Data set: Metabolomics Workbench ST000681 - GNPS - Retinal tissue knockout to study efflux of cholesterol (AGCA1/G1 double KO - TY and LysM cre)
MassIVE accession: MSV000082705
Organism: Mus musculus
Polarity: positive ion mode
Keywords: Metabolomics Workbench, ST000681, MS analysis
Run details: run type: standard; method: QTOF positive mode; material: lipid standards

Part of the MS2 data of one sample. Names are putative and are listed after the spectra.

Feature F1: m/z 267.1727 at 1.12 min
57.070|0.044 = C4H9+, 59.056|0.046, 69.074|0.030, 98.985|1.000 = H4O4P+, 116.084|0.023, 116.992|0.042, 154.084|0.059, 155.046|0.623 = C4H12O4P+, 163.078|0.212, 165.084|0.039, 170.080|0.071, 178.041|0.023, 179.097|0.034, 182.961|0.069, 193.112|0.054, 197.081|0.028, 197.098|0.110, 198.985|0.024, 207.096|0.025, 211.108|0.326 = C8H20O4P+, 221.155|0.026, 222.137|0.038, 232.170|0.046, 239.053|0.035, 239.094|0.136, 239.142|0.375 = C10H24O4P+, 239.195|0.027, 250.152|0.020, 250.168|0.094, 267.173|0.611 = C12H28O4P+ precursor
Feature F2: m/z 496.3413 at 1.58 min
184.073|0.128 = C5H15NO4P+, 283.176|0.024, 314.340|1.000 = C20H44NO+, 478.332|0.038, 496.340|0.506 = C24H51NO7P+ precursor
Feature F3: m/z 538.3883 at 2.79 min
104.106|0.018 = C5H14NO+, 125.000|0.012 = C2H6O4P+, 184.072|0.240 = C5H15NO4P+, 283.173|0.024, 283.260|0.005, 355.323|0.013, 381.294|0.014, 444.346|0.006, 444.372|0.014, 444.397|0.005, 451.349|0.007, 468.320|0.105, 468.383|0.041 = C24H55NO5P+, 480.256|0.005, 520.376|0.075 = C27H55NO6P+, 536.674|0.008, 538.386|1.000 = C27H57NO7P+ precursor
Feature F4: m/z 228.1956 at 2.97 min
53.041|0.034, 55.057|0.292, 67.055|0.457 = C5H7+, 69.069|0.059 = C5H9+, 69.076|0.046, 79.053|0.059 = C6H7+, 81.071|0.327 = C6H9+, 83.088|0.117, 85.067|0.034, 91.058|0.033, 93.068|0.062, 95.086|0.339 = C7H11+, 97.102|0.048 = C7H13+, 109.101|0.096 = C8H13+, 119.086|0.141 = C9H11+, 121.104|0.090, 123.079|0.074 = C8H11O+, 123.117|0.075 = C9H15+, 127.092|0.035, 127.115|0.041, 133.103|0.224, 135.119|0.057, 137.095|0.078, 137.101|0.078, 141.093|0.109, 147.117|0.094 = C11H15+, 149.056|0.122, 149.134|0.107 = C11H17+, 151.106|0.043, 151.146|0.158, 175.149|0.723 = C13H19+, 193.158|0.400 = C13H21O+, 210.156|0.036, 210.186|0.104 = C13H24NO+, 211.167|0.347, 228.195|1.000 = C13H26NO2+ precursor
Feature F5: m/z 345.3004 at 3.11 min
57.072|0.049, 71.087|0.036, 85.102|0.022, 95.086|0.025, 123.116|0.021, 235.240|0.024, 253.252|0.291 = C17H33O+, 271.262|0.063 = C17H35O2+, 327.288|1.000 = C20H39O3+, 328.080|0.049, 345.299|0.247 = C20H41O4+ precursor
Feature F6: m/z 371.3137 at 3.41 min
55.056|0.024, 57.073|0.059, 59.062|0.397, 71.087|0.072 = C5H11+, 83.051|0.014, 101.061|0.062, 111.045|0.124 = C6H7O2+, 129.055|0.558 = C6H9O3+, 143.073|0.016, 147.064|0.562 = C6H11O4+, 204.087|0.017, 241.178|0.250 = C14H25O3+, 259.190|0.407 = C14H27O4+, 268.262|0.015, 268.979|0.023, 311.183|0.012, 353.235|0.017, 353.276|0.020, 354.342|0.028, 355.212|0.017, 371.315|1.000 = C22H43O4+ precursor
Feature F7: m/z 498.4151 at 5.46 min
137.096|0.037, 165.090|0.955 = C10H13O2+, 193.085|0.124 = C11H13O3+, 203.125|0.024, 211.096|0.378 = C11H15O4+, 463.305|0.029, 463.377|1.000 = C29H51O4+, 481.304|0.021, 481.390|0.021, 498.413|0.337 = C29H56NO5+ precursor
Feature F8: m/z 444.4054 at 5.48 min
57.072|0.023, 59.065|0.050, 71.086|0.032, 121.099|0.049, 139.111|0.236 = C9H15O+, 152.108|0.033, 167.109|0.021, 175.137|0.028, 185.118|0.176 = C10H17O3+, 203.127|1.000 = C10H19O4+, 209.166|0.063, 251.185|0.272, 268.173|0.036, 268.206|0.035, 268.234|0.033, 315.253|0.219 = C18H35O4+, 427.376|0.636 = C26H51O4+, 444.406|0.107 = C26H54NO4+ precursor
Feature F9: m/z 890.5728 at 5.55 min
327.289|0.081 = C20H39O3+, 613.517|1.000 = C40H69O4+, 873.548|0.309 = C46H82O13P+, 890.574|0.292 = C46H85NO13P+ precursor
Feature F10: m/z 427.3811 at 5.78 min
59.051|0.023, 59.062|0.076, 62.984|0.053, 71.087|0.046, 87.044|0.028, 101.060|0.093 = C5H9O2+, 102.062|0.032, 121.103|0.083, 131.082|0.047, 139.113|0.196 = C9H15O+, 149.023|0.050, 149.106|0.022, 159.102|0.026, 176.139|0.024, 185.116|0.097 = C10H17O3+, 203.127|1.000 = C10H19O4+, 217.137|0.025, 217.149|0.044, 218.147|0.027, 223.091|0.024, 301.150|0.032, 315.253|0.197 = C18H35O4+, 341.137|0.108, 344.989|0.021, 382.415|0.040, 410.281|0.511, 410.407|0.051, 410.422|0.037, 427.375|0.455 = C26H51O4+ precursor
Feature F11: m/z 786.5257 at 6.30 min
207.998|0.129 = C3H8NNaO6P+, 579.534|0.919, 601.519|0.023, 699.496|0.023, 764.538|0.248, 786.525|1.000 = C40H78NNaO10P+ precursor
Feature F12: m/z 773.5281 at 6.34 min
195.003|0.111 = C3H9NaO6P+, 253.253|0.016, 327.290|0.022, 579.534|0.767, 601.515|0.022, 773.527|1.000 = C40H79NaO10P+ precursor
Feature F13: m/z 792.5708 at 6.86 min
273.168|0.026, 301.141|0.301 = C11H26O7P+, 413.264|1.000, 607.563|0.743, 691.418|0.222, 691.535|0.024, 792.573|0.405 = C42H83NO10P+ precursor
Feature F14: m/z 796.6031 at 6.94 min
350.340|0.100 = C23H44NO+, 607.379|0.026, 607.562|1.000, 779.579|0.051 = C42H84O10P+, 796.605|0.100 = C42H87NO10P+ precursor
Feature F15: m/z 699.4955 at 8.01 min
253.252|0.007, 261.122|0.007, 292.985|0.008, 317.114|0.031, 317.192|0.026, 429.238|0.005, 579.534|0.182 = C35H72NaO4+, 601.515|0.233 = C37H70NaO4+, 697.274|0.006, 699.492|1.000 = C37H73NaO8P+ precursor
Feature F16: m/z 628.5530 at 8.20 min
183.173|0.030 = C12H23O+, 383.314|0.340 = C23H43O4+, 411.346|0.684 = C25H47O4+, 439.377|0.290 = C27H51O4+, 467.407|0.357 = C29H55O4+, 611.495|0.017, 628.549|1.000 = C37H74NO6+ precursor
Feature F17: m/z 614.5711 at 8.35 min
313.274|0.101 = C19H37O3+, 327.289|0.170 = C20H39O3+, 341.305|0.110 = C21H41O3+, 579.535|1.000 = C37H71O4+, 597.548|0.021, 614.572|0.149 = C37H76NO5+ precursor
Feature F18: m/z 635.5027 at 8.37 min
313.275|0.063 = C19H37O3+, 327.290|0.088 = C20H39O3+, 341.305|0.077 = C21H41O3+, 579.534|1.000 = C37H71O4+, 614.424|0.042, 614.570|0.116, 635.497|0.234 = C37H72KO5+ precursor
Feature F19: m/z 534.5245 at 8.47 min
252.268|0.014 = C17H34N+, 264.268|0.153 = C18H34N+, 270.279|0.007, 282.279|0.020 = C18H36NO+, 294.279|0.062 = C19H36NO+, 516.511|0.304 = C35H66NO+, 532.825|0.008, 534.525|1.000 = C35H68NO2+ precursor
Feature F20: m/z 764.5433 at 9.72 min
102.128|0.044 = C6H16N+, 175.132|0.049 = C9H19O3+, 233.173|0.063 = C12H25O4+, 253.251|0.022, 291.212|0.021, 301.134|0.031, 301.146|0.029, 327.292|0.032, 340.284|0.020, 349.251|0.021, 383.330|0.095 = C27H43O+, 453.305|0.036, 470.337|0.097 = C26H49NO4P+, 483.355|0.096, 500.318|0.024, 500.378|0.172, 507.309|0.024, 507.346|0.028, 525.365|0.036, 541.393|0.198, 542.344|0.039, 542.385|0.216 = C26H57NO8P+, 558.323|0.035, 558.366|0.033, 558.418|0.497, 558.468|0.029, 579.537|1.000 = C37H71O4+, 764.554|0.773

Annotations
F1 (267.1727): C12H28O4P+; most likely C12H27O4P as [M+H]+. No structure assigned. Likely class: Organic phosphoric acids and derivatives.
Possible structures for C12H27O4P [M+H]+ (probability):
Tributyl phosphate, CCCCOP(=O)(OCCCC)OCCCC, p=0.26
Triisobutyl phosphate, CC(C)COP(=O)(OCC(C)C)OCC(C)C, p=0.16
not listed, p=0.58
F2 (496.3413): The ion is C24H51NO7P+. Likely class: Glycerophospholipids.
F3 (538.3883): Lipid: LPC 19:0 (C27H56NO7P, [M+H]+). Branching and the place of the chain on the backbone are not determined.
F4 (228.1956): The ion is C13H26NO2+. Likely class: Fatty Acyls.
F5 (345.3004): The ion is C20H41O4+. Likely class: Glycerolipids.
F6 (371.3137): The ion is C22H43O4+. Likely class: Fatty Acyls.
F7 (498.4151): The ion is C29H56NO5+.
F8 (444.4054): C26H54NO4+; most likely C26H50O4 as [M+NH4]+. No structure assigned. Likely class: Fatty Acyls.
Possible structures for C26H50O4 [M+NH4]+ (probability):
Dioctyl sebacate, CCCCCCCCOC(=O)CCCCCCCCC(=O)OCCCCCCCC, p=0.30
bis(6-methylheptyl) decanedioate, CC(C)CCCCCOC(=O)CCCCCCCCC(=O)OCCCCCC(C)C, p=0.08
bis (2ethylhexyl) sebacate, CCCCC(CC)COC(=O)CCCCCCCCC(=O)OCC(CC)CCCC, p=0.07
bis(2-propylpentyl) decanedioate, CCCC(CCC)COC(=O)CCCCCCCCC(=O)OCC(CCC)CCC, p=0.03
not listed, p=0.52
F9 (890.5728): C46H85NO13P+; most likely C46H81O13P as [M+NH4]+. No structure assigned. Likely class: Glycerophospholipids.
F10 (427.3811): C26H51O4+; most likely C26H50O4 as [M+H]+. No structure assigned. Likely class: Fatty Acyls.
Possible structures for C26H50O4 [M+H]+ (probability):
Dioctyl sebacate, CCCCCCCCOC(=O)CCCCCCCCC(=O)OCCCCCCCC, p=0.17
bis(6-methylheptyl) decanedioate, CC(C)CCCCCOC(=O)CCCCCCCCC(=O)OCCCCCC(C)C, p=0.07
not listed, p=0.76
F11 (786.5257): C40H78NNaO10P+; most likely C40H78NO10P as [M+Na]+. No structure assigned. Likely class: Glycerophospholipids.
F12 (773.5281): C40H79NaO10P+; most likely C40H79O10P as [M+Na]+. No structure assigned. Likely class: Glycerophospholipids.
F13 (792.5708): phosphatidylserine; PS 36:0; C42H82NO10P; [M+H]+. Sum composition; the individual chains are not resolved.
F14 (796.6031): Level 3: PG 36:0 | C42H83O10P | [M+NH4]+. Sum composition; the individual chains are not resolved.
F15 (699.4955): C37H73NaO8P+; most likely C37H73O8P as [M+Na]+. No structure assigned. Likely class: Glycerophospholipids.
F16 (628.5530): Level 3: TG 34:0 | C37H70O6 | [M+NH4]+. Only the total of carbons and double bonds is known.
F17 (614.5711): Best ion formula, uncertain: C37H76NO5+.
F18 (635.5027): Best ion formula, uncertain: C37H72KO5+.
F19 (534.5245): Level 3: Cer 18:1;O2/17:0 | C35H69NO3 | [M+H-H2O]+. Double-bond positions are not determined.
F20 (764.5433): Fragments are those of a phosphatidylserine. Mass fits PS 34:0, C40H78NO10P, as [M+H]+.
